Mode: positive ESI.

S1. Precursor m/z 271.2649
271.2632; 100% <C17H35O2+ (precursor)>
57.0710; 46% <C4H9+>
103.0758; 37% <C5H11O2+>
71.0866; 37% <C5H11+>
117.0915; 28% <C6H13O2+>
69.0709; 26% <C5H9+>
85.1023; 18% <C6H13+>
83.0866; 18% <C6H11+>
55.0555; 15% <C4H7+>
97.1023; 14% <C7H13+>
81.0709; 6% <C6H9+>
95.0864; 6% <C7H11+>
89.0607; 5%
121.1020; 5% <C9H13+>
73.0658; 5% <C4H9O+>
135.1173; 5% <C10H15+>
163.1487; 5%
237.2187; 4%
109.1017; 4% <C8H13+>
111.1176; 4% <C8H15+>
71.0503; 4% <C4H7O+>
246.7869; 3%
149.1337; 3% <C11H17+>
107.0864; 3% <C8H11+>
131.1076; 3% <C7H15O2+>
97.0657; 3% <C6H9O+>
111.0812; 3% <C7H11O+>
159.1385; 3% <C9H19O2+>
Identity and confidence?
C17H35O2+; most likely C17H34O2 as [M+H]+. No structure assigned. Likely class: Fatty Acyls. Confidence 0.98. tR 3573 s.
Possible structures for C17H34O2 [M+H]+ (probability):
38% Methyl hexadecanoate, CCCCCCCCCCCCCCCC(=O)OC
62% something else

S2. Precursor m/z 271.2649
271.2632; 100% <C17H35O2+ (precursor)>
57.0710; 53% <C4H9+>
103.0759; 41% <C5H11O2+>
71.0865; 34% <C5H11+>
69.0709; 28% <C5H9+>
117.0914; 25% <C6H13O2+>
83.0863; 20% <C6H11+>
97.1019; 13% <C7H13+>
85.1021; 12% <C6H13+>
95.0864; 11% <C7H11+>
55.0553; 7% <C4H7+>
81.0708; 6% <C6H9+>
89.0603; 5%
131.1066; 5% <C7H15O2+>
125.0968; 5% <C8H13O+>
135.1173; 4% <C10H15+>
93.0705; 4% <C7H9+>
59.0503; 4% <C3H7O+>
84.9033; 4%
73.0657; 3% <C4H9O+>
71.0499; 3% <C4H7O+>
Identity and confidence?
C17H35O2+; most likely C17H34O2 as [M+H]+. No structure assigned. Confidence 0.97. tR 3574 s.
Possible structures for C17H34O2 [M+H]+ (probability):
38% Methyl hexadecanoate, CCCCCCCCCCCCCCCC(=O)OC
62% something else

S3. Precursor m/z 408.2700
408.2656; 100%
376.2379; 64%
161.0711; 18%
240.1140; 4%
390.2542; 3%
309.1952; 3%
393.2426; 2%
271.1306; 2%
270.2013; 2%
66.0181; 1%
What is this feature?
No confident match or formula. tR 3575 s.

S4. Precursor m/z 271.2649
271.2632; 100% <C17H35O2+ (precursor)>
57.0710; 55% <C4H9+>
103.0760; 40% <C5H11O2+>
71.0865; 29% <C5H11+>
69.0708; 22% <C5H9+>
117.0916; 22% <C6H13O2+>
83.0864; 17% <C6H11+>
85.1020; 14% <C6H13+>
55.0553; 14% <C4H7+>
97.1020; 14% <C7H13+>
95.0862; 11% <C7H11+>
131.1070; 10% <C7H15O2+>
125.0966; 10% <C8H13O+>
81.0707; 5% <C6H9+>
135.1172; 5% <C10H15+>
121.1019; 4% <C9H13+>
97.0657; 4% <C6H9O+>
109.1015; 4% <C8H13+>
219.1501; 3%
224.9415; 3%
67.0552; 3% <C5H7+>
71.0503; 3% <C4H7O+>
59.0501; 2% <C3H7O+>
149.1333; 2% <C11H17+>
Identity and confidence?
C17H35O2+; most likely C17H34O2 as [M+H]+. No structure assigned. Likely class: Fatty Acyls. Confidence 0.98. tR 3576 s.
Possible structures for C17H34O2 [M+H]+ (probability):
38% Methyl hexadecanoate, CCCCCCCCCCCCCCCC(=O)OC
62% something else

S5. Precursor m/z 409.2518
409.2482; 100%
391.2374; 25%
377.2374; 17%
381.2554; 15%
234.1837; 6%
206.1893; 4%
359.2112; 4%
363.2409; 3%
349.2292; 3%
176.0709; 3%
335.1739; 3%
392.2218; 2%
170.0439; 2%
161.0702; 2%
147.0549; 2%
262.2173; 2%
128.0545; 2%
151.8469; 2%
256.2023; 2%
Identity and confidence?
Unknown. tR 3576 s.

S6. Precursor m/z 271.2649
271.2632; 100% <C17H35O2+ (precursor)>
57.0709; 52% <C4H9+>
103.0760; 39% <C5H11O2+>
71.0866; 31% <C5H11+>
69.0709; 23% <C5H9+>
117.0917; 22% <C6H13O2+>
83.0864; 20% <C6H11+>
85.1021; 17% <C6H13+>
97.1017; 16% <C7H13+>
55.0553; 12% <C4H7+>
81.0708; 11% <C6H9+>
97.0656; 7% <C6H9O+>
131.1069; 6% <C7H15O2+>
89.0601; 5%
109.1020; 5% <C8H13+>
95.0863; 4% <C7H11+>
121.1017; 4% <C9H13+>
135.1166; 4% <C10H15+>
111.0813; 3% <C7H11O+>
139.1118; 3% <C9H15O+>
71.0500; 3% <C4H7O+>
245.8391; 3%
93.0703; 3% <C7H9+>
149.1326; 3% <C11H17+>
123.1173; 3% <C9H15+>
67.0553; 3% <C5H7+>
155.0724; 3%
131.1465; 3%
Identity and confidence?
C17H35O2+; most likely C17H34O2 as [M+H]+. No structure assigned. Confidence 0.98. tR 3578 s.
Possible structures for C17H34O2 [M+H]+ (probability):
38% Methyl hexadecanoate, CCCCCCCCCCCCCCCC(=O)OC
62% something else

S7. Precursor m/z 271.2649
271.2632; 100% <C17H35O2+ (precursor)>
57.0710; 56% <C4H9+>
103.0759; 40% <C5H11O2+>
71.0865; 28% <C5H11+>
83.0862; 20% <C6H11+>
69.0708; 20% <C5H9+>
117.0913; 18% <C6H13O2+>
85.1019; 13% <C6H13+>
97.1019; 11% <C7H13+>
81.0708; 10% <C6H9+>
55.0553; 10% <C4H7+>
131.1068; 8% <C7H15O2+>
95.0863; 6% <C7H11+>
97.0654; 5% <C6H9O+>
109.1017; 5% <C8H13+>
121.1016; 5% <C9H13+>
89.0608; 4%
135.1176; 4% <C10H15+>
59.0503; 4% <C3H7O+>
107.0861; 3% <C8H11+>
71.0502; 3% <C4H7O+>
111.0806; 3% <C7H11O+>
115.0751; 3% <C6H11O2+>
139.1113; 3%
111.1179; 3% <C8H15+>
149.1330; 3% <C11H17+>
67.0553; 2% <C5H7+>
57.9036; 2%
Identity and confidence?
C17H35O2+; most likely C17H34O2 as [M+H]+. No structure assigned. Likely class: Fatty Acyls. Confidence 0.99. tR 3579 s.
Possible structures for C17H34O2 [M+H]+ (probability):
38% Methyl hexadecanoate, CCCCCCCCCCCCCCCC(=O)OC
62% something else

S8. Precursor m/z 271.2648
271.2632; 100% <C17H35O2+ (precursor)>
57.0710; 52% <C4H9+>
103.0760; 39% <C5H11O2+>
71.0865; 30% <C5H11+>
69.0709; 26% <C5H9+>
83.0863; 19% <C6H11+>
117.0914; 19% <C6H13O2+>
97.1016; 18% <C7H13+>
85.1021; 13% <C6H13+>
81.0707; 11% <C6H9+>
55.0553; 11% <C4H7+>
95.0862; 6% <C7H11+>
139.1123; 5% <C9H15O+>
89.0606; 5%
131.1073; 5% <C7H15O2+>
109.1017; 4% <C8H13+>
125.0964; 4% <C8H13O+>
111.0811; 3% <C7H11O+>
73.0657; 3% <C4H9O+>
93.0700; 3% <C7H9+>
121.1015; 3% <C9H13+>
71.0503; 3% <C4H7O+>
97.0657; 3% <C6H9O+>
135.1174; 3% <C10H15+>
243.2911; 3%
60.9307; 2%
Best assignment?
C17H35O2+; most likely C17H34O2 as [M+H]+. No structure assigned. Likely class: Fatty Acyls. Confidence 0.98. tR 3581 s.
Possible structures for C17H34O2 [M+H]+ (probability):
38% Methyl hexadecanoate, CCCCCCCCCCCCCCCC(=O)OC
62% something else

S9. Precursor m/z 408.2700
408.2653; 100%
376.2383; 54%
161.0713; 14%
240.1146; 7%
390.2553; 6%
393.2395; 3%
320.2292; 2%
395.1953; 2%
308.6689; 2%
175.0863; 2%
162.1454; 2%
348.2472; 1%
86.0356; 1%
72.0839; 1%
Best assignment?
Unassigned. tR 3581 s.

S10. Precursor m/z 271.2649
271.2633; 100% <C17H35O2+ (precursor)>
57.0710; 48% <C4H9+>
103.0759; 41% <C5H11O2+>
71.0864; 26% <C5H11+>
69.0709; 20% <C5H9+>
83.0862; 19% <C6H11+>
85.1020; 18% <C6H13+>
117.0916; 15% <C6H13O2+>
55.0553; 12% <C4H7+>
97.1018; 11% <C7H13+>
135.1169; 9% <C10H15+>
95.0864; 6% <C7H11+>
109.1015; 5% <C8H13+>
71.0503; 5% <C4H7O+>
81.0707; 4% <C6H9+>
73.0655; 4% <C4H9O+>
89.0603; 4%
107.0860; 3% <C8H11+>
125.0969; 3% <C8H13O+>
111.0814; 3% <C7H11O+>
139.1119; 3% <C9H15O+>
51.9567; 2%
What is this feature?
C17H35O2+; most likely C17H34O2 as [M+H]+. No structure assigned. Likely class: Fatty Acyls. Confidence 0.97. tR 3582 s.
Possible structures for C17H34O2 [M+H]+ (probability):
38% Methyl hexadecanoate, CCCCCCCCCCCCCCCC(=O)OC
62% something else

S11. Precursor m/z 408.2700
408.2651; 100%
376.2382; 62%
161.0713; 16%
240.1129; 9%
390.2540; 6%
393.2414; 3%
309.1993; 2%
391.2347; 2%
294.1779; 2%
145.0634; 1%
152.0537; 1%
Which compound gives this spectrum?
Unassigned. tR 3583 s.

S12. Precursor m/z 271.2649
271.2632; 100% <C17H35O2+ (precursor)>
57.0710; 58% <C4H9+>
103.0758; 37% <C5H11O2+>
71.0865; 29% <C5H11+>
117.0914; 28% <C6H13O2+>
83.0862; 26% <C6H11+>
69.0709; 22% <C5H9+>
85.1020; 18% <C6H13+>
97.1020; 16% <C7H13+>
55.0553; 16% <C4H7+>
95.0861; 11% <C7H11+>
131.1070; 10% <C7H15O2+>
97.0654; 9% <C6H9O+>
81.0707; 6% <C6H9+>
121.1021; 5% <C9H13+>
107.0858; 5% <C8H11+>
89.0605; 4%
135.1171; 4% <C10H15+>
125.0965; 4% <C8H13O+>
109.1015; 4% <C8H13+>
153.1276; 3%
180.1184; 3%
59.0502; 2% <C3H7O+>
123.1159; 2%
100.0492; 2%
Identity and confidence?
C17H35O2+; most likely C17H34O2 as [M+H]+. No structure assigned. Confidence 0.98. tR 3584 s.
Possible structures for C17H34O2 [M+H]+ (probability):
38% Methyl hexadecanoate, CCCCCCCCCCCCCCCC(=O)OC
62% something else

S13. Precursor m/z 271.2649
271.2632; 100% <C17H35O2+ (precursor)>
57.0710; 60% <C4H9+>
103.0760; 42% <C5H11O2+>
71.0864; 33% <C5H11+>
69.0709; 27% <C5H9+>
117.0914; 22% <C6H13O2+>
83.0863; 22% <C6H11+>
97.1017; 20% <C7H13+>
85.1019; 17% <C6H13+>
55.0553; 13% <C4H7+>
95.0865; 11% <C7H11+>
81.0707; 11% <C6H9+>
73.0656; 6% <C4H9O+>
97.0652; 5% <C6H9O+>
135.1172; 5% <C10H15+>
113.9643; 4%
89.0604; 4%
111.0809; 4% <C7H11O+>
121.1010; 4% <C9H13+>
125.0964; 4% <C8H13O+>
131.1069; 4% <C7H15O2+>
149.1334; 3% <C11H17+>
109.1016; 3% <C8H13+>
139.1117; 3% <C9H15O+>
71.0500; 3% <C4H7O+>
101.0601; 3% <C5H9O2+>
59.0502; 3% <C3H7O+>
93.0710; 3% <C7H9+>
What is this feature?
C17H35O2+; most likely C17H34O2 as [M+H]+. No structure assigned. Likely class: Fatty Acyls. Confidence 0.99. tR 3587 s.
Possible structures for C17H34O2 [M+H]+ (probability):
38% Methyl hexadecanoate, CCCCCCCCCCCCCCCC(=O)OC
62% something else

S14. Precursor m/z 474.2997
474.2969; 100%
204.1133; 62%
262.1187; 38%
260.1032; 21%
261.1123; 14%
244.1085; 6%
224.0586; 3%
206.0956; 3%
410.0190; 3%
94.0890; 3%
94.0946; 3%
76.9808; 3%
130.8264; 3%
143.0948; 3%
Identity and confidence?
Unknown. tR 3590 s.

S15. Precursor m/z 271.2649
271.2632; 100% <C17H35O2+ (precursor)>
57.0710; 54% <C4H9+>
103.0761; 39% <C5H11O2+>
71.0865; 36% <C5H11+>
69.0709; 23% <C5H9+>
117.0917; 22% <C6H13O2+>
83.0865; 20% <C6H11+>
85.1020; 16% <C6H13+>
97.1019; 13% <C7H13+>
95.0863; 10% <C7H11+>
81.0707; 6% <C6H9+>
89.0606; 6%
55.0553; 6% <C4H7+>
109.1016; 5% <C8H13+>
135.1176; 5% <C10H15+>
67.0552; 4% <C5H7+>
125.0968; 4% <C8H13O+>
107.0861; 4% <C8H11+>
59.0504; 4% <C3H7O+>
111.0812; 4% <C7H11O+>
121.1017; 4% <C9H13+>
97.0657; 4% <C6H9O+>
93.0705; 4% <C7H9+>
113.9640; 4%
139.1120; 3% <C9H15O+>
131.1072; 3% <C7H15O2+>
71.0501; 3% <C4H7O+>
106.1356; 3%
Best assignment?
C17H35O2+; most likely C17H34O2 as [M+H]+. No structure assigned. Confidence 0.98. tR 3593 s.
Possible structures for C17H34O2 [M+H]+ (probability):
38% Methyl hexadecanoate, CCCCCCCCCCCCCCCC(=O)OC
62% something else

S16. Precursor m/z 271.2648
271.2632; 100% <C17H35O2+ (precursor)>
57.0710; 50% <C4H9+>
103.0760; 36% <C5H11O2+>
71.0864; 28% <C5H11+>
69.0708; 20% <C5H9+>
83.0863; 20% <C6H11+>
117.0916; 19% <C6H13O2+>
85.1020; 14% <C6H13+>
97.1018; 12% <C7H13+>
55.0552; 11% <C4H7+>
135.1171; 8% <C10H15+>
95.0863; 8% <C7H11+>
81.0707; 8% <C6H9+>
125.0961; 4% <C8H13O+>
109.1015; 3% <C8H13+>
97.0652; 3% <C6H9O+>
121.1019; 3% <C9H13+>
149.1324; 3% <C11H17+>
113.9641; 3%
111.0810; 3% <C7H11O+>
93.0700; 3% <C7H9+>
115.0755; 2% <C6H11O2+>
67.0551; 2% <C5H7+>
59.0501; 2% <C3H7O+>
107.0863; 2% <C8H11+>
131.1069; 2% <C7H15O2+>
71.0502; 2%
114.0088; 2%
Annotation?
C17H35O2+; most likely C17H34O2 as [M+H]+. No structure assigned. Confidence 0.98. tR 3594 s.
Possible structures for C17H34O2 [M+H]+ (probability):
38% Methyl hexadecanoate, CCCCCCCCCCCCCCCC(=O)OC
62% something else

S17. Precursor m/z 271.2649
271.2632; 100% <C17H35O2+ (precursor)>
57.0710; 52% <C4H9+>
103.0759; 34% <C5H11O2+>
71.0866; 32% <C5H11+>
69.0708; 24% <C5H9+>
117.0914; 21% <C6H13O2+>
83.0862; 18% <C6H11+>
85.1021; 16% <C6H13+>
55.0553; 14% <C4H7+>
97.1019; 13% <C7H13+>
81.0709; 12% <C6H9+>
95.0862; 10% <C7H11+>
97.0657; 5% <C6H9O+>
107.0862; 5% <C8H11+>
109.1021; 4% <C8H13+>
131.1072; 4% <C7H15O2+>
71.0501; 3% <C4H7O+>
163.1487; 3%
131.9745; 3%
125.0964; 3% <C8H13O+>
113.9641; 3%
67.0550; 3% <C5H7+>
139.1122; 3% <C9H15O+>
121.1016; 3% <C9H13+>
135.1172; 3% <C10H15+>
145.1217; 3%
111.0813; 3% <C7H11O+>
121.0647; 3%
Identity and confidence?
C17H35O2+; most likely C17H34O2 as [M+H]+. No structure assigned. Likely class: Fatty Acyls. Confidence 0.98. tR 3597 s.
Possible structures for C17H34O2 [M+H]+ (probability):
38% Methyl hexadecanoate, CCCCCCCCCCCCCCCC(=O)OC
62% something else

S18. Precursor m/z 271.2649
271.2631; 100% <C17H35O2+ (precursor)>
57.0710; 47% <C4H9+>
103.0760; 36% <C5H11O2+>
71.0865; 31% <C5H11+>
69.0708; 26% <C5H9+>
83.0864; 26% <C6H11+>
117.0918; 21% <C6H13O2+>
85.1020; 17% <C6H13+>
95.0862; 13% <C7H11+>
81.0708; 11% <C6H9+>
97.1018; 11% <C7H13+>
55.0553; 11% <C4H7+>
121.1016; 6% <C9H13+>
89.0605; 5%
125.0964; 5% <C8H13O+>
97.0654; 5% <C6H9O+>
111.0811; 4% <C7H11O+>
131.1062; 4%
73.0658; 4% <C4H9O+>
163.1488; 4%
71.0501; 3% <C4H7O+>
236.1728; 3%
123.1167; 3% <C9H15+>
135.1170; 3% <C10H15+>
111.1176; 3% <C8H15+>
113.9642; 3%
243.1347; 3%
89.9230; 2%
Identity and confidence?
C17H35O2+; most likely C17H34O2 as [M+H]+. No structure assigned. Likely class: Fatty Acyls. Confidence 0.98. tR 3599 s.
Possible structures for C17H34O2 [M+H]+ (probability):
38% Methyl hexadecanoate, CCCCCCCCCCCCCCCC(=O)OC
62% something else

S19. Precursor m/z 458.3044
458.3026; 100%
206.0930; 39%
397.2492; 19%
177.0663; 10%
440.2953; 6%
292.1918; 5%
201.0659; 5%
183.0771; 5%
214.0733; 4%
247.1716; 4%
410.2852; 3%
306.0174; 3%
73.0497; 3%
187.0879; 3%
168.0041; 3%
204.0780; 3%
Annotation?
No annotation. tR 3600 s.

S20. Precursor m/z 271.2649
271.2632; 100% <C17H35O2+ (precursor)>
57.0710; 51% <C4H9+>
103.0760; 40% <C5H11O2+>
71.0864; 34% <C5H11+>
69.0708; 28% <C5H9+>
117.0916; 22% <C6H13O2+>
85.1020; 18% <C6H13+>
83.0864; 16% <C6H11+>
97.1018; 15% <C7H13+>
95.0862; 14% <C7H11+>
55.0553; 12% <C4H7+>
81.0707; 11% <C6H9+>
131.1073; 6% <C7H15O2+>
121.1016; 4% <C9H13+>
111.0814; 4% <C7H11O+>
73.0658; 4% <C4H9O+>
139.1122; 4% <C9H15O+>
71.0501; 4% <C4H7O+>
109.1022; 4% <C8H13+>
123.1173; 4% <C9H15+>
89.0605; 3%
128.9357; 3%
107.0864; 3% <C8H11+>
145.1232; 3% <C8H17O2+>
180.1810; 3%
230.0373; 3%
161.9834; 3%
Identity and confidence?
C17H35O2+; most likely C17H34O2 as [M+H]+. No structure assigned. Likely class: Fatty Acyls. Confidence 0.97. tR 3600 s.
Possible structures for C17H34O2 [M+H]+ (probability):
38% Methyl hexadecanoate, CCCCCCCCCCCCCCCC(=O)OC
62% something else

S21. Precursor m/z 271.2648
271.2634; 100% <C17H35O2+ (precursor)>
57.0710; 48% <C4H9+>
103.0759; 33% <C5H11O2+>
71.0865; 28% <C5H11+>
117.0916; 23% <C6H13O2+>
83.0866; 18% <C6H11+>
69.0707; 17% <C5H9+>
85.1019; 16% <C6H13+>
97.1018; 13% <C7H13+>
55.0553; 13% <C4H7+>
95.0863; 8% <C7H11+>
81.0708; 8% <C6H9+>
131.1068; 5% <C7H15O2+>
73.0657; 5% <C4H9O+>
121.1015; 5% <C9H13+>
109.1019; 5% <C8H13+>
111.0808; 4% <C7H11O+>
89.0606; 4%
97.0654; 3% <C6H9O+>
107.0862; 3% <C8H11+>
135.1173; 3% <C10H15+>
85.0659; 3% <C5H9O+>
125.0969; 3% <C8H13O+>
194.1618; 3%
93.0708; 2% <C7H9+>
149.1334; 2% <C11H17+>
67.0555; 2% <C5H7+>
59.0501; 2% <C3H7O+>
Which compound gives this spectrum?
C17H35O2+; most likely C17H34O2 as [M+H]+. No structure assigned. Likely class: Fatty Acyls. Confidence 0.99. tR 3602 s.
Possible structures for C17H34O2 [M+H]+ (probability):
38% Methyl hexadecanoate, CCCCCCCCCCCCCCCC(=O)OC
62% something else

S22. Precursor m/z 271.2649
271.2632; 100% <C17H35O2+ (precursor)>
57.0710; 57% <C4H9+>
103.0759; 43% <C5H11O2+>
71.0865; 32% <C5H11+>
83.0865; 26% <C6H11+>
69.0709; 24% <C5H9+>
117.0915; 24% <C6H13O2+>
85.1020; 17% <C6H13+>
55.0553; 16% <C4H7+>
97.1019; 15% <C7H13+>
95.0862; 12% <C7H11+>
81.0707; 10% <C6H9+>
125.0957; 7%
121.1016; 5% <C9H13+>
131.1068; 5% <C7H15O2+>
73.0658; 4% <C4H9O+>
67.0551; 4% <C5H7+>
97.0653; 4% <C6H9O+>
109.1016; 4% <C8H13+>
181.1578; 3%
89.0606; 3%
111.0813; 3% <C7H11O+>
111.1170; 3% <C8H15+>
135.1169; 2% <C10H15+>
83.0498; 2% <C5H7O+>
102.9474; 2%
Which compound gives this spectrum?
C17H35O2+; most likely C17H34O2 as [M+H]+. No structure assigned. Confidence 0.98. tR 3605 s.
Possible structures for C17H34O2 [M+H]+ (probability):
38% Methyl hexadecanoate, CCCCCCCCCCCCCCCC(=O)OC
62% something else

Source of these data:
Organism: Streptomyces coelicolor
MS platform: Diones UltiMate 3000
Preparation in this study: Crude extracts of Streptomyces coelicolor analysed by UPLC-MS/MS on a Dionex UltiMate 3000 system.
Title: Streptomyces data August 2019
Tags: Streptomyces
Repository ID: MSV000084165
